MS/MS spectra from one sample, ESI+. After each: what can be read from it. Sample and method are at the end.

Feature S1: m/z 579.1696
71.050|0.20 C4H7O+
85.029|0.12 C4H5O2+
121.029|0.05 C7H5O2+
153.018|0.08 C7H5O4+
287.055|1.00 C15H11O6+
ID: [M+H]+ of Kaempferitrin (C27H30O14); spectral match. CC1OC(Oc2cc(O)c3c(=O)c(OC4OC(C)C(O)C(O)C4O)c(-c4ccc(O)cc4)oc3c2)C(O)C(O)C1O A positional isomer or stereoisomer could give the same spectrum. (Phenylpropanoids and polyketides > Flavonoids). Retention 7.5 min.

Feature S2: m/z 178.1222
58.066|0.22 C3H8N+ (C8H8O lost)
71.991|0.06
88.022|0.05
91.055|1.00 C7H7+ (C4H9NO lost)
114.037|0.09
119.049|0.48 C8H7O+ (C3H9N lost)
178.123|0.79 C11H16NO+ (precursor)
ID: The ion is C11H16NO+. (p = 1.00). Retention 7.5 min.
Structure candidates for C11H16NO [M]+, most likely first: 0.09 trimethyl-(2-oxo-1-phenylethyl)azanium, C[N+](C)(C)C(C=O)c1ccccc1; 0.09 (4-formylphenyl)methyl-trimethylazanium, C[N+](C)(C)Cc1ccc(C=O)cc1; 0.07 trimethyl(phenacyl)azanium, C[N+](C)(C)CC(=O)c1ccccc1; 0.75 not listed

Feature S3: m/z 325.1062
93.037|0.68
165.070|0.71 C13H9+ (C6H8O5 lost)
194.072|0.59 C14H10O+•
205.065|0.98 C15H9O+ (C4H8O4 lost)
221.060|0.74 C15H9O2+ (C4H8O3 lost)
250.062|0.60
265.086|0.66 C17H13O3+ (C2H4O2 lost)
293.080|0.82 C18H13O4+ (CH4O lost)
307.096|1.00 C19H15O4+ (H2O lost)
325.107|0.58 C19H17O5+ (precursor)
ID: The ion is C19H17O5+. (p = 1.00). Retention 7.5 min.

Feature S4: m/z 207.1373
91.055|0.62 C7H7+ (C6H12O2 lost)
105.070|0.54 C8H9+ (C5H10O2 lost)
109.065|0.26 C7H9O+ (C6H10O lost)
119.086|0.41 C9H11+ (C4H8O2 lost)
121.101|1.00 C9H13+ (C4H6O2 lost)
131.086|0.28 C10H11+ (C3H8O2 lost)
151.075|0.30 C9H11O2+ (C4H8 lost)
175.039|0.36
189.127|0.31 C13H17O+ (H2O lost)
207.138|0.83 C13H19O2+ (precursor)
ID: The ion is C13H19O2+. (p = 1.00). Retention 7.5 min.

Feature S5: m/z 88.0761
60.045|1.00 C2H6NO+ (C2H4 lost)
70.066|0.47 C4H8N+ (H2O lost)
71.050|0.06 C4H7O+ (NH3 lost)
88.076|0.32 C4H10NO+ (precursor)
ID: Likely formula C4H9NO ([M+H]+, ion C4H10NO+). (p = 0.91). Retention 7.5 min.
Structure candidates for C4H9NO [M+H]+, most likely first: 0.40 N-ethylacetamide, CCNC(C)=O; 0.06 3-methylazetidin-2-ol, CC1CNC1O; 0.06 1-methylazetidin-2-ol, CN1CCC1O; 0.04 2-methylazetidin-2-ol, CC1(O)CCN1; 0.44 not listed

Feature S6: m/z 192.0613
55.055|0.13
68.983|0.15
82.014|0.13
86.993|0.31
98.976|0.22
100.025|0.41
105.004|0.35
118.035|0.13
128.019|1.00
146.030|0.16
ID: No annotation. Retention 7.6 min.

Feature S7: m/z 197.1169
67.055|0.30
72.938|0.38
91.055|0.41 C7H7+ (C4H10O3 lost)
93.070|0.33 C7H9+ (C4H8O3 lost)
105.070|0.47 C8H9+ (C3H8O3 lost)
107.086|0.48 C8H11+ (C3H6O3 lost)
133.101|0.69 C10H13+ (CH2O2 + H2O lost)
135.117|0.37 C10H15+ (CH2O3 lost)
179.107|1.00 C11H15O2+ (H2O lost)
197.117|0.72 C11H17O3+ (precursor)
ID: Level 3: C11H16O3 | [M+H]+ | Loliolide or isomer | CC1(C)CC(O)CC2(C)OC(=O)C=C12. (Benzofurans). Retention 7.6 min.

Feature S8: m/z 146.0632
55.055|1.00 C4H7+ (C2H5NOS lost)
61.011|0.52 C2H5S+ (C4H7NO lost)
65.006|0.35 CH5OS+ (C5H7N lost)
75.027|0.12 C3H7S+ (C3H5NO lost)
81.034|0.11 C5H5O+ (CH7NS lost)
82.066|0.44 C5H8N+ (CH4OS lost)
87.027|0.31 C4H7S+ (C2H5NO lost)
98.060|0.26 C5H8NO+ (CH4S lost)
101.042|0.34 C5H9S+ (CH3NO lost)
146.063|0.29 C6H12NOS+ (precursor)
ID: The ion is C6H12NOS+. Class: Sulfoxides. (p = 1.00). Retention 7.6 min.

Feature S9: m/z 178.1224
58.066|0.20 C3H8N+ (C8H8O lost)
71.991|0.09
88.022|0.05
90.042|0.09
91.055|1.00 C7H7+ (C4H9NO lost)
114.037|0.07
118.037|0.09
119.049|0.44 C8H7O+ (C3H9N lost)
146.032|0.12
178.123|0.75 C11H16NO+ (precursor)
ID: The ion is C11H16NO+. (p = 1.00). Retention 7.7 min.
Structure candidates for C11H16NO [M]+, most likely first: 0.09 trimethyl-(2-oxo-1-phenylethyl)azanium, C[N+](C)(C)C(C=O)c1ccccc1; 0.09 (4-formylphenyl)methyl-trimethylazanium, C[N+](C)(C)Cc1ccc(C=O)cc1; 0.07 trimethyl(phenacyl)azanium, C[N+](C)(C)CC(=O)c1ccccc1; 0.75 not listed

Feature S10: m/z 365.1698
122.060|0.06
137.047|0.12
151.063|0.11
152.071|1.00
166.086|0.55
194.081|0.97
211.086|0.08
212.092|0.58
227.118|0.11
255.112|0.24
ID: No confident match or formula. Retention 7.8 min.

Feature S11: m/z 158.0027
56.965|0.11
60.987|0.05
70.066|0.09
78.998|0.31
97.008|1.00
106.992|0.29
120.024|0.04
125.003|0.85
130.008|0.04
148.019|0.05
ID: No confident match or formula. Retention 7.8 min.

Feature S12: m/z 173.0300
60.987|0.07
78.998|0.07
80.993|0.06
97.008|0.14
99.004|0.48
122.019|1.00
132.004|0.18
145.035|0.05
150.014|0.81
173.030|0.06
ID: Unassigned. Retention 7.9 min.

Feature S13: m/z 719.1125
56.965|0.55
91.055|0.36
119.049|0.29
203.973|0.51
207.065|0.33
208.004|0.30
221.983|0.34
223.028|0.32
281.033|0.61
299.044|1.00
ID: No annotation. Retention 8.0 min.

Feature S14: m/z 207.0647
65.039|0.18 C5H5+ (C6H6O4 lost)
89.039|0.12 C7H5+ (C4H6O4 lost)
91.055|1.00 C7H7+ (C4H4O4 lost)
118.042|0.09
119.049|0.64 C8H7O+ (C3H4O3 lost)
132.021|0.09
147.044|0.51 C9H7O2+ (C2H4O2 lost)
149.023|0.12 C8H5O3+ (C3H6O lost)
175.039|0.76 C10H7O3+ (CH4O lost)
207.065|0.34 C11H11O4+ (precursor)
ID: The ion is C11H11O4+. Class: Cinnamic acids and derivatives. (p = 1.00). Retention 8.0 min.

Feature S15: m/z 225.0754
65.039|0.15 C5H5+ (C6H8O5 lost)
91.055|1.00 C7H7+ benzyl/tropylium
101.950|0.25
118.042|0.20 C8H6O+•
119.049|0.59 C8H7O+ (C3H6O4 lost)
147.044|0.50 C9H7O2+ coumaroyl acylium
149.023|0.26 C8H5O3+ (C3H8O2 lost)
175.039|0.86 C10H7O3+ (CH6O2 lost)
192.042|0.24 C10H8O4+•
207.065|0.95 C11H11O4+ (H2O lost)
ID: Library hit: Sinapic acid; C11H12O5; [M+H]+; COc1cc(C=CC(=O)O)cc(OC)c1O. Class: Cinnamic acids and derivatives. Retention 8.1 min.

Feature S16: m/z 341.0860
65.039|0.09 C5H5+
89.039|0.12 C7H5+
91.055|0.97 C7H7+
119.049|0.59 C8H7O+
132.021|0.09
147.044|0.57 C9H7O2+ (C6H10O7 lost)
149.023|0.12 C8H5O3+ (C7H12O6 lost)
175.039|1.00 C10H7O3+ (C5H10O6 lost)
177.050|0.14
207.065|0.91 C11H11O4+ (C4H6O5 lost)
ID: Formula C15H16O9, ion [M+H]+. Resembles Sinapoyl malate (COc1cc(C=CC(=O)OC(CC(=O)O)C(=O)O)cc(OC)c1O) but not peak for peak; possibly an isomer. (Phenylpropanoids and polyketides > Cinnamic acids and derivatives). Retention 8.1 min.

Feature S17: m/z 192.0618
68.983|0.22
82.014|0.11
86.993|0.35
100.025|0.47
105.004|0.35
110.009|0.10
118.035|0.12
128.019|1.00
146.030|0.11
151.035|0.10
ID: No confident match or formula. Retention 8.1 min.

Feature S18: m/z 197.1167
81.070|0.18 C6H9+ (C5H8O3 lost)
91.055|0.42 C7H7+ (C4H10O3 lost)
93.070|0.29 C7H9+ (C4H8O3 lost)
105.070|0.57 C8H9+ (C3H8O3 lost)
107.086|0.59 C8H11+ (C3H6O3 lost)
133.101|0.80 C10H13+ (CH2O2 + H2O lost)
135.117|0.49 C10H15+ (CH2O3 lost)
161.096|0.33 C11H13O+ (2 H2O lost)
179.107|0.97 C11H15O2+ (H2O lost)
197.117|1.00 C11H17O3+ (precursor)
ID: Tentative: Loliolide (C11H16O3, [M+H]+), CC1(C)CC(O)CC2(C)OC(=O)C=C12, or a close isomer. (Organoheterocyclic compounds / Benzofurans). Retention 8.2 min.

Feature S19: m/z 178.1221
58.066|0.28 C3H8N+ (C8H8O lost)
71.991|0.10
88.022|0.05
91.055|1.00 C7H7+ (C4H9NO lost)
114.037|0.08
119.049|0.57 C8H7O+ (C3H9N lost)
178.123|0.90 C11H16NO+ (precursor)
ID: The ion is C11H16NO+. (p = 1.00). Retention 8.2 min.
Structure candidates for C11H16NO [M]+, most likely first: 0.09 trimethyl-(2-oxo-1-phenylethyl)azanium, C[N+](C)(C)C(C=O)c1ccccc1; 0.09 (4-formylphenyl)methyl-trimethylazanium, C[N+](C)(C)Cc1ccc(C=O)cc1; 0.07 trimethyl(phenacyl)azanium, C[N+](C)(C)CC(=O)c1ccccc1; 0.75 not listed

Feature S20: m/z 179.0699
55.019|0.29
55.935|0.55
91.055|1.00 C7H7+ (C3H4O3 lost)
105.070|0.28 C8H9+ (C2H2O3 lost)
119.049|0.69 C8H7O+ (C2H4O2 lost)
128.951|0.45
146.961|0.30
147.044|0.83 C9H7O2+ (CH4O lost)
161.060|0.50 C10H9O2+ (H2O lost)
179.070|0.67 C10H11O3+ (precursor)
ID: Level 3: C10H10O3 | [M+H]+ | Coniferyl aldehyde or isomer | COc1cc(C=CC=O)ccc1O. Class: Benzenoids > Phenols. Retention 8.3 min.

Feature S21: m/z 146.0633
55.055|1.00 C4H7+ (C2H5NOS lost)
61.011|0.56 C2H5S+ (C4H7NO lost)
65.006|0.38 CH5OS+ (C5H7N lost)
82.066|0.42 C5H8N+ (CH4OS lost)
87.027|0.33 C4H7S+ (C2H5NO lost)
98.060|0.30 C5H8NO+ (CH4S lost)
101.042|0.30 C5H9S+ (CH3NO lost)
118.065|0.12
122.019|0.12
146.063|0.41 C6H12NOS+ (precursor)
ID: The ion is C6H12NOS+. Class: Sulfoxides. (p = 1.00). Retention 8.3 min.

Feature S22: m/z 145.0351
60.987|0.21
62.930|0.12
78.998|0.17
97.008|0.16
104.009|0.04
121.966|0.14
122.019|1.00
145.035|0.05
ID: Unknown. Retention 8.3 min.

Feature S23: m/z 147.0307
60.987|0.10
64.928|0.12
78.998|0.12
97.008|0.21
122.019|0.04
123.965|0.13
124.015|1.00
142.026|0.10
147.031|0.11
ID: Not annotated. Retention 8.4 min.

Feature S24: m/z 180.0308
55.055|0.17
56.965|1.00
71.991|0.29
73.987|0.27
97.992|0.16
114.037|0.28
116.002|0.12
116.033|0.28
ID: Not annotated. Retention 8.4 min.

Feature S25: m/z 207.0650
65.039|0.21 C5H5+ (C6H6O4 lost)
89.039|0.15 C7H5+ (C4H6O4 lost)
91.055|1.00 C7H7+ benzyl/tropylium
118.042|0.15 C8H6O+•
119.049|0.74 C8H7O+ (C3H4O3 lost)
132.021|0.11
147.044|0.59 C9H7O2+ coumaroyl acylium
149.023|0.20 C8H5O3+ (C3H6O lost)
175.039|0.95 C10H7O3+ (CH4O lost)
207.065|0.40 C11H11O4+ (precursor)
ID: Level 2: Sinapic acid | C11H12O5 | [M+H-H2O]+ | COc1cc(C=CC(=O)O)cc(OC)c1O. (Phenylpropanoids and polyketides / Cinnamic acids and derivatives). Retention 8.4 min.

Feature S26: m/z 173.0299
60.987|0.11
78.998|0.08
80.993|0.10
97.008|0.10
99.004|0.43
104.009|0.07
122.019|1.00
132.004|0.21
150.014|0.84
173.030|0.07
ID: No confident match or formula. Retention 8.5 min.

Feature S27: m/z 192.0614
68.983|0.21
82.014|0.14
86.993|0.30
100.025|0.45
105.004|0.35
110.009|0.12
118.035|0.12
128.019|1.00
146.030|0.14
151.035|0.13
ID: Unassigned. Retention 8.5 min.

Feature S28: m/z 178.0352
55.055|0.33 C4H7+ (C2H5NOS2 lost)
58.066|0.17 C3H8N+ (C3H4OS2 lost)
71.991|1.00 C2H2NS+ (C4H10OS lost)
88.022|0.05 C3H6NS+ (C3H6OS lost)
91.055|0.69
114.037|0.92 C5H8NS+ (CH4OS lost)
119.049|0.34
119.053|0.15 C5H11OS+ (CHNS lost)
ID: Best structure, with high confidence: sulforaphane, C[S+]([O-])CCCCN=C=S (C6H11NOS2, [M+H]+). Class: Sulfoxides. (p = 0.94). Retention 8.6 min.
Structure candidates for C6H11NOS2 [M+H]+, most likely first: 0.94 sulforaphane, C[S+]([O-])CCCCN=C=S; 0.06 not listed

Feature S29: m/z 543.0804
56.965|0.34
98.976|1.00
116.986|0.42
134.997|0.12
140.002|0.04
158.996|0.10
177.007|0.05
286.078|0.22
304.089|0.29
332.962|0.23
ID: No confident match or formula. Retention 8.6 min.

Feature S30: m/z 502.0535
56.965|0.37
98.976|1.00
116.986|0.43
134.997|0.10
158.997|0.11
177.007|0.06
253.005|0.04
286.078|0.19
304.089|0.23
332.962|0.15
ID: No annotation. Retention 8.6 min.

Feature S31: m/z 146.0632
55.055|1.00 C4H7+ (C2H5NOS lost)
61.011|0.59 C2H5S+ (C4H7NO lost)
65.006|0.35 CH5OS+ (C5H7N lost)
81.034|0.12 C5H5O+ (CH7NS lost)
82.066|0.38 C5H8N+ (CH4OS lost)
87.027|0.36 C4H7S+ (C2H5NO lost)
98.061|0.27 C5H8NO+ (CH4S lost)
101.042|0.38 C5H9S+ (CH3NO lost)
122.019|0.10
146.063|0.43 C6H12NOS+ (precursor)
ID: The ion is C6H12NOS+. Class: Sulfoxides. (p = 1.00). Retention 8.7 min.

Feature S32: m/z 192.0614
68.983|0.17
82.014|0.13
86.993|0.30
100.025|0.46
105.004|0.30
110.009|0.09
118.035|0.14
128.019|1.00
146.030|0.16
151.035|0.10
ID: No confident match or formula. Retention 8.7 min.

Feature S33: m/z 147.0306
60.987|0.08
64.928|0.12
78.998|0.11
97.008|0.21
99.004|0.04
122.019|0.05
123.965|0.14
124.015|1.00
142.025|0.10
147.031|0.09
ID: Not annotated. Retention 8.7 min.

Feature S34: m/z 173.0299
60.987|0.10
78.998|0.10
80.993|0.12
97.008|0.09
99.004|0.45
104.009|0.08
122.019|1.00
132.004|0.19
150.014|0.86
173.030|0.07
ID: No confident match or formula. Retention 8.8 min.

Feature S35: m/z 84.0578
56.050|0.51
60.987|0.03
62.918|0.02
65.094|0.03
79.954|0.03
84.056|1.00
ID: No annotation. Retention 8.8 min.

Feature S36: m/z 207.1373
91.055|1.00 C7H7+ (C6H12O2 lost)
105.070|0.33 C8H9+ (C5H10O2 lost)
107.086|0.44 C8H11+ (C5H8O2 lost)
119.049|0.32 C8H7O+ (C5H12O lost)
119.086|0.34 C9H11+ (C4H8O2 lost)
147.044|0.38
149.096|0.63 C10H13O+ (C3H6O lost)
175.039|0.49
189.127|0.34 C13H17O+ (H2O lost)
207.138|0.60 C13H19O2+ (precursor)
ID: The ion is C13H19O2+. (p = 0.98). Retention 8.8 min.
Structure candidates for C13H18O2 [M+H]+, most likely first: 0.08 3,5,5-trimethyl-4-[(E)-3-oxobut-1-enyl]cyclohex-2-en-1-one, CC(=O)C=CC1C(C)=CC(=O)CC1(C)C; 0.03 4-Oxo-b-ionone, CC(=O)C=CC1=C(C)C(=O)CCC1(C)C; 0.89 not listed

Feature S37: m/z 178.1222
55.055|0.14 C4H7+ (C7H9NO lost)
58.066|0.21 C3H8N+ (C8H8O lost)
71.991|0.49
88.022|0.06
91.055|1.00 C7H7+ (C4H9NO lost)
114.037|0.52
119.049|0.48 C8H7O+ (C3H9N lost)
178.123|0.80 C11H16NO+ (precursor)
ID: The ion is C11H16NO+. (p = 1.00). Retention 8.8 min.
Structure candidates for C11H16NO [M]+, most likely first: 0.09 trimethyl-(2-oxo-1-phenylethyl)azanium, C[N+](C)(C)C(C=O)c1ccccc1; 0.09 (4-formylphenyl)methyl-trimethylazanium, C[N+](C)(C)Cc1ccc(C=O)cc1; 0.07 trimethyl(phenacyl)azanium, C[N+](C)(C)CC(=O)c1ccccc1; 0.75 not listed

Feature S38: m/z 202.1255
55.055|0.20
65.006|0.16
67.055|0.15
79.055|0.24 C6H7+ (C4H13NOS lost)
81.070|0.15 C6H9+ (C4H11NOS lost)
82.066|0.21 C5H8N+ (C5H12OS lost)
93.070|0.39 C7H9+ (C3H11NOS lost)
96.081|0.23 C6H10N+ (C4H10OS lost)
138.128|0.43 C9H16N+ (CH4OS lost)
202.126|1.00 C10H20NOS+ (precursor)
ID: Formula C10H19NOS, ion [M+H]+. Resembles 9-methanesulfinylnonanenitrile (CS(=O)CCCCCCCCC#N) but not peak for peak; possibly an isomer. (Organosulfur compounds > Sulfoxides). Retention 8.9 min.

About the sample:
Organism: Arabidopsis thaliana
Instrument: Q Exactive
Study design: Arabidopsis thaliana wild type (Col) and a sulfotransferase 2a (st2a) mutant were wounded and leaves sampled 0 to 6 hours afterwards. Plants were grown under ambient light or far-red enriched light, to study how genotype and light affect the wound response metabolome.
Material: leaves
Extract: methanol-water (1:1)
Time: 6 h after wounding
Setting: far-red enriched light
Method: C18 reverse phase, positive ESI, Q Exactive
Genotype: wild type (Col)
Treatment: wounding
Dataset: Athaliana WT mutant 0-6h positive mode
Accession: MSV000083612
